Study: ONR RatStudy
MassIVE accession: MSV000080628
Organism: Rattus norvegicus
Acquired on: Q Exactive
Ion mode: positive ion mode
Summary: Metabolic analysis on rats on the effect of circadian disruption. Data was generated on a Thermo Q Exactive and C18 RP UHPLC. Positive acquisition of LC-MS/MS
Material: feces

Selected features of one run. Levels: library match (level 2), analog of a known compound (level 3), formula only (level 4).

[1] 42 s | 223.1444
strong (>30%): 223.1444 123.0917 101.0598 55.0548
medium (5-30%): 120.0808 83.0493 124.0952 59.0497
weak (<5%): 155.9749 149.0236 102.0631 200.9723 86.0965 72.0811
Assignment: Composition C12H19N2O2+; not identified further. Estimated probability 0.97.

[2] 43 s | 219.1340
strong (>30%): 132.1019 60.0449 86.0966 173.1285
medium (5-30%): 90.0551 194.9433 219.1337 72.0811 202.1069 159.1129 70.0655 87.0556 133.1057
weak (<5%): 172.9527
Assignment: C9H18N2O4, seen as [M+H]+. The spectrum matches Serylleucine, CC(C)CC(NC(=O)C(N)CO)C(=O)O (MSI level 2). Ambiguous: Ser-Ile (CCC(C)C(NC(=O)C(N)CO)C(=O)O) fits too.

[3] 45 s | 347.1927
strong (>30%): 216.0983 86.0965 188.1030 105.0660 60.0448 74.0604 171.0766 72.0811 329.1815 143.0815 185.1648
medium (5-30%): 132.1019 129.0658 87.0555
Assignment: Ion C14H27N4O6+, likely [M+H]+ of C14H26N4O6; structure open. Estimated probability 0.95.

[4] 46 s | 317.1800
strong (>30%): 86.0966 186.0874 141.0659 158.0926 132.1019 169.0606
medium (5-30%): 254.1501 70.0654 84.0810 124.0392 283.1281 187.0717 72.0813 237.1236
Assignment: Ion C13H25N4O5+, likely [M+H]+ of C13H24N4O5; structure open. Estimated probability 0.98.
Chance of each structure for C13H24N4O5 [M+H]+: Asn-Ala-Ile, CCC(C)C(NC(=O)C(C)NC(=O)C(N)CC(N)=O)C(=O)O: 0.11 | Asn-Ala-Leu, CC(C)CC(NC(=O)C(C)NC(=O)C(N)CC(N)=O)C(=O)O: 0.11 | something else: 0.78

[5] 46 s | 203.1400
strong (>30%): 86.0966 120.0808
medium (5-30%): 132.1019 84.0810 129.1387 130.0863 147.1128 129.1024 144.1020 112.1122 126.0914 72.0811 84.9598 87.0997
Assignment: Ion C9H19N2O3+, likely [M+H]+ of C9H18N2O3; structure open. Estimated probability 0.94.
Chance of each structure for C9H18N2O3 [M+H]+: Ala-Ile, CCC(C)C(NC(=O)C(C)N)C(=O)O: 0.13 | Ala-Leu, CC(C)CC(NC(=O)C(C)N)C(=O)O: 0.04 | something else: 0.83

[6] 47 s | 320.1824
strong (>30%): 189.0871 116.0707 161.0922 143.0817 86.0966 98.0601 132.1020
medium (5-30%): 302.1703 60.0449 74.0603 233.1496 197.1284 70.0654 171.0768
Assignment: Ion C13H26N3O6+, likely [M+H]+ of C13H25N3O6; structure open. Estimated probability 0.98.
Chance of each structure for C13H25N3O6 [M+H]+: Ser-Thr-Ile, CCC(C)C(NC(=O)C(NC(=O)C(N)CO)C(C)O)C(=O)O: 0.11 | Ser-Thr-Leu, CC(C)CC(NC(=O)C(NC(=O)C(N)CO)C(C)O)C(=O)O: 0.09 | something else: 0.80

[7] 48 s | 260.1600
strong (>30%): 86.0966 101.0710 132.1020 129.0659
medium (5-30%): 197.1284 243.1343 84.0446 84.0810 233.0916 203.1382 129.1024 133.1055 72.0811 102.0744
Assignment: Ion C11H22N3O4+, likely [M+H]+ of C11H21N3O4; structure open. Estimated probability 0.99.

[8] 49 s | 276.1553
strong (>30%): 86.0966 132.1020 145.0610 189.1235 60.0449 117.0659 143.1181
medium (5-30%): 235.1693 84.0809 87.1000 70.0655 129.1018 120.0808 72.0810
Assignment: Ion C11H22N3O5+, likely [M+H]+ of C11H21N3O5; structure open. Estimated probability 1.00.
Chance of each structure for C11H21N3O5 [M+H]+: Ser-Gly-Leu, CC(C)CC(NC(=O)CNC(=O)C(N)CO)C(=O)O: 0.45 | Ser-Gly-Ile, CCC(C)C(NC(=O)CNC(=O)C(N)CO)C(=O)O: 0.05 | something else: 0.50

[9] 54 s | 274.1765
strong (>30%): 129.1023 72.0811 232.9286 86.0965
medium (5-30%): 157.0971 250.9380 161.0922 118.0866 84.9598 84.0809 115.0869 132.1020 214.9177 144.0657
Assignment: Ion C12H24N3O4+, likely [M+H]+ of C12H23N3O4; structure open. Estimated probability 0.96.
Chance of each structure for C12H23N3O4 [M+H]+: Gly-Val-Val, CC(C)C(NC(=O)C(NC(=O)CN)C(C)C)C(=O)O: 0.06 | Ala-Ala-Ile, CCC(C)C(NC(=O)C(C)NC(=O)C(C)N)C(=O)O: 0.04 | something else: 0.90

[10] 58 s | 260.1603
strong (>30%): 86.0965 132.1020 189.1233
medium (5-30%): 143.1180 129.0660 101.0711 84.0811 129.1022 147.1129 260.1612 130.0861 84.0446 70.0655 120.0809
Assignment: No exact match. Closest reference: Gly-Ile, CCC(C)C(NC(=O)CN)C(=O)O ([M+H]+ 189.1234), shifted by +71.0371 (+C3H5NO). 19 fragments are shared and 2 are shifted. Likely C11H21N3O4, observed as [M+H]+. Treat the relationship as a lead only.

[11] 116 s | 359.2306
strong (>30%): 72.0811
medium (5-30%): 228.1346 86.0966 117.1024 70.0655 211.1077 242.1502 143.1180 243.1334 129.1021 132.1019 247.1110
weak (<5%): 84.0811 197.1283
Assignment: Ion C16H31N4O5+, likely [M+H]+ of C16H30N4O5; structure open. Estimated probability 0.93.

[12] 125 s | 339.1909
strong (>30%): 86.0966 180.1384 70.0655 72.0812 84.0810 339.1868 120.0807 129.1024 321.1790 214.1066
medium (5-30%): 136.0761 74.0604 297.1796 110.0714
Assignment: Ion formula probably C17H27N2O5+. Estimated probability 0.53.
